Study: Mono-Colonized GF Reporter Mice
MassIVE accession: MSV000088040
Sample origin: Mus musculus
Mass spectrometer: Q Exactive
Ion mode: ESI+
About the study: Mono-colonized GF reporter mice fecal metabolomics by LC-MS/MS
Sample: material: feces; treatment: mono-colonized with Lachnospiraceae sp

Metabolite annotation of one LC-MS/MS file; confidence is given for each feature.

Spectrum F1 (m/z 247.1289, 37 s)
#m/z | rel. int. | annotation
70.029 | 29 | C3H4NO+
74.024 | 19 | C2H4NO2+
86.097 | 100 | C5H12N+
87.100 | 7 | 
88.039 | 6 | C3H6NO2+
132.102 | 28 | C6H14NO2+
155.118 | 17 | C8H15N2O+ (loss of C2H4O4)
184.097 | 4 | C9H14NO3+ (loss of CH5NO2)
201.124 | 82 | C9H17N2O3+ (loss of CH2O2)
202.127 | 10 | 
247.129 | 18 | C10H19N2O5+ precursor
What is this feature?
Likely formula C10H18N2O5 ([M+H]+, ion C10H19N2O5+).
Possible structures for C10H18N2O5 [M+H]+ (probability): beta-Aspartylleucine, CC(C)CC(NC(=O)CC(N)C(=O)O)C(=O)O: 0.43; Asp-Ile, CCC(C)C(NC(=O)C(N)CC(=O)O)C(=O)O: 0.03; something else: 0.54

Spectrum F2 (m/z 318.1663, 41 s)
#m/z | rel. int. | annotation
70.066 | 8 | C4H8N+
72.081 | 4 | C4H10N+
84.081 | 10 | C5H10N+
86.097 | 55 | C5H12N+
88.040 | 4 | C3H6NO2+
102.055 | 4 | C4H8NO2+
116.071 | 7 | C5H10NO2+
130.087 | 5 | C6H12NO2+
133.061 | 6 | C4H9N2O3+
155.118 | 8 | C8H15N2O+
183.114 | 4 | C9H15N2O2+
201.124 | 100 | C9H17N2O3+
202.128 | 8 | 
211.087 | 24 | 
223.087 | 5 | 
227.089 | 4 | 
229.118 | 10 | C10H17N2O4+ (loss of C3H7NO2)
301.118 | 34 | 
302.122 | 4 | 
What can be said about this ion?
Likely formula C13H23N3O6 ([M+H]+, ion C13H24N3O6+).
Possible structures for C13H23N3O6 [M+H]+ (probability): Asp-Ile-Ala, CCC(C)C(NC(=O)C(N)CC(=O)O)C(=O)NC(C)C(=O)O: 0.16; Leu-Asp-Ala, CC(C)CC(N)C(=O)NC(CC(=O)O)C(=O)NC(C)C(=O)O: 0.09; Asp-Leu-Ala, CC(C)CC(NC(=O)C(N)CC(=O)O)C(=O)NC(C)C(=O)O: 0.07; Ile-Asp-Ala, CCC(C)C(N)C(=O)NC(CC(=O)O)C(=O)NC(C)C(=O)O: 0.04; something else: 0.64

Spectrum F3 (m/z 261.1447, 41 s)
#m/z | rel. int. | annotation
70.029 | 6 | C3H4NO+
70.065 | 8 | C4H8N+
74.097 | 4 | C4H12N+
84.045 | 65 | C4H6NO+
84.081 | 15 | C5H10N+
86.097 | 100 | C5H12N+
87.100 | 7 | 
97.065 | 4 | C6H9O+
101.071 | 6 | C4H9N2O+
102.055 | 22 | C4H8NO2+
129.066 | 13 | C5H9N2O2+
130.050 | 9 | C5H8NO3+
132.102 | 93 | C6H14NO2+
133.105 | 5 | 
139.076 | 4 | C8H11O2+
141.066 | 10 | C6H9N2O2+
147.113 | 6 | C6H15N2O2+
164.930 | 8 | 
167.070 | 5 | C9H11O3+ (loss of C2H10N2O2)
185.081 | 8 | C9H13O4+ (loss of C2H8N2O)
189.070 | 12 | 
197.129 | 94 | C10H17N2O2+ (loss of CH2O2 + H2O)
198.132 | 9 | 
199.097 | 8 | C10H15O4+ (loss of CH6N2O)
215.139 | 5 | C10H19N2O3+ (loss of CH2O2)
225.123 | 8 | C11H17N2O3+ (loss of 2 H2O)
243.134 | 72 | C11H19N2O4+ (loss of H2O)
244.138 | 11 | 
What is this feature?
Composition C11H21N2O5+; not identified further.

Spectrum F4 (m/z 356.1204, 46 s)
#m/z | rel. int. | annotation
70.065 | 8 | C4H8N+
84.045 | 8 | C4H6NO+
84.081 | 6 | C5H10N+
86.097 | 4 | C5H12N+
116.071 | 34 | C5H10NO2+
148.061 | 5 | C5H10NO4+
178.073 | 60 | C7H8N5O+
179.076 | 4 | 
183.113 | 4 | C9H15N2O2+
224.078 | 100 | C8H10N5O3+
225.082 | 10 | 
Annotation?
Likely formula C13H17N5O7 ([M+H]+, ion C13H18N5O7+).
Possible structures for C13H17N5O7 [M+H]+ (probability): CC(Nc1nc(O)c2ncn(C3OC(CO)C(O)C3O)c2n1)C(=O)O: 0.39; CC(C(=O)O)C12N=CN(C3OC(CO)C(O)C3O)C1=NC(=N)NC2=O: 0.04; something else: 0.57

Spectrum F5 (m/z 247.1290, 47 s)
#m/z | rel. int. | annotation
70.029 | 36 | C3H4NO+
74.024 | 18 | C2H4NO2+
86.097 | 100 | C5H12N+
87.100 | 7 | 
88.039 | 6 | C3H6NO2+
132.102 | 42 | C6H14NO2+
155.118 | 11 | C8H15N2O+ (loss of C2H4O4)
201.124 | 76 | C9H17N2O3+ (loss of CH2O2)
202.127 | 9 | 
247.129 | 20 | C10H19N2O5+ precursor
Annotation?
Likely formula C10H18N2O5 ([M+H]+, ion C10H19N2O5+).
Possible structures for C10H18N2O5 [M+H]+ (probability): beta-Aspartylleucine, CC(C)CC(NC(=O)CC(N)C(=O)O)C(=O)O: 0.43; Asp-Ile, CCC(C)C(NC(=O)C(N)CC(=O)O)C(=O)O: 0.03; something else: 0.54

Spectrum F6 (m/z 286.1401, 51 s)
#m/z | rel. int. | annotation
50.968 | 5 | 
70.065 | 14 | C4H8N+
72.081 | 22 | C4H10N+
84.081 | 13 | C5H10N+
86.096 | 16 | C5H12N+
90.055 | 15 | C3H8NO2+
95.973 | 5 | 
110.072 | 12 | C5H8N3+
116.071 | 13 | C5H10NO2+
119.064 | 6 | 
127.050 | 9 | C5H7N2O2+
127.087 | 54 | C6H11N2O+
129.156 | 5 | 
140.071 | 9 | C7H10NO2+
147.966 | 6 | 
155.082 | 12 | C7H11N2O2+
197.093 | 100 | C9H13N2O3+ (loss of C3H7NO2)
198.096 | 9 | 
201.921 | 5 | 
208.884 | 11 | 
217.893 | 5 | 
232.941 | 6 | 
269.099 | 8 | 
269.113 | 7 | C12H17N2O5+ (loss of NH3)
286.141 | 8 | C12H20N3O5+ precursor
What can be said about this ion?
Best ion formula, uncertain: C12H20N3O5+.
Possible structures for C12H19N3O5 [M+H]+ (probability): Glycyl-prolyl-hydroxyproline, NCC(=O)N1CCCC1C(=O)N1CC(O)CC1C(=O)O: 0.22; CC(NC(=O)CC1N=C(O)C(C(C)C)N=C1O)C(=O)O (in silico): 0.06; something else: 0.72

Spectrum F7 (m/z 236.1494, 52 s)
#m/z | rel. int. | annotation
67.055 | 5 | C5H7+
75.044 | 6 | C3H7O2+
84.081 | 5 | 
94.065 | 5 | 
95.086 | 41 | C7H11+
97.065 | 100 | C6H9O+
98.068 | 5 | 
109.065 | 5 | C7H9O+
109.101 | 34 | C8H13+
110.105 | 5 | 
111.044 | 6 | C6H7O2+
113.060 | 6 | C6H9O2+
115.076 | 13 | C6H11O2+
123.081 | 8 | 
131.070 | 5 | C6H11O3+
137.096 | 30 | C9H13O+ (loss of CH9NO4)
147.081 | 13 | C10H11O+ (loss of H11NO4)
148.112 | 36 | 
155.070 | 5 | C8H11O3+ (loss of C2H11NO2)
155.107 | 84 | C9H15O2+ (loss of CH7NO3)
156.110 | 8 | 
158.097 | 8 | 
165.091 | 37 | C10H13O2+ (loss of H9NO3)
173.118 | 5 | C9H17O3+ (loss of CH5NO2)
175.123 | 39 | 
183.102 | 20 | C10H15O3+ (loss of 2 H2O + NH3)
201.113 | 20 | C10H17O4+ (loss of H2O + NH3)
213.923 | 6 | 
Annotation?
Likely formula C10H18O5 ([M+NH4]+, ion C10H22NO5+).

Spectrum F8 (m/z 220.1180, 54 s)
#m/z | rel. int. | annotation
69.070 | 10 | C5H9+
75.044 | 9 | C3H7O2+
86.097 | 10 | 
90.977 | 12 | 
95.086 | 20 | C7H11+
97.065 | 100 | C6H9O+
98.068 | 9 | 
103.039 | 14 | C4H7O3+
109.101 | 12 | C8H13+
113.060 | 9 | C6H9O2+
115.076 | 24 | C6H11O2+
121.065 | 13 | C8H9O+ (loss of CH9NO4)
123.081 | 15 | 
125.060 | 10 | C7H9O2+ (loss of C2H9NO3)
127.076 | 12 | C7H11O2+ (loss of C2H7NO3)
134.060 | 11 | 
136.062 | 9 | 
137.096 | 9 | 
139.076 | 18 | C8H11O2+ (loss of CH7NO3)
147.081 | 9 | 
149.060 | 8 | C9H9O2+ (loss of H9NO3)
155.107 | 8 | 
157.086 | 13 | C8H13O3+ (loss of CH5NO2)
165.092 | 11 | 
167.071 | 25 | C9H11O3+ (loss of 2 H2O + NH3)
185.081 | 59 | C9H13O4+ (loss of H2O + NH3)
203.092 | 11 | C9H15O5+ (loss of NH3)
204.139 | 8 | 
Which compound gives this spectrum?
Composition C9H18NO5+; not identified further.
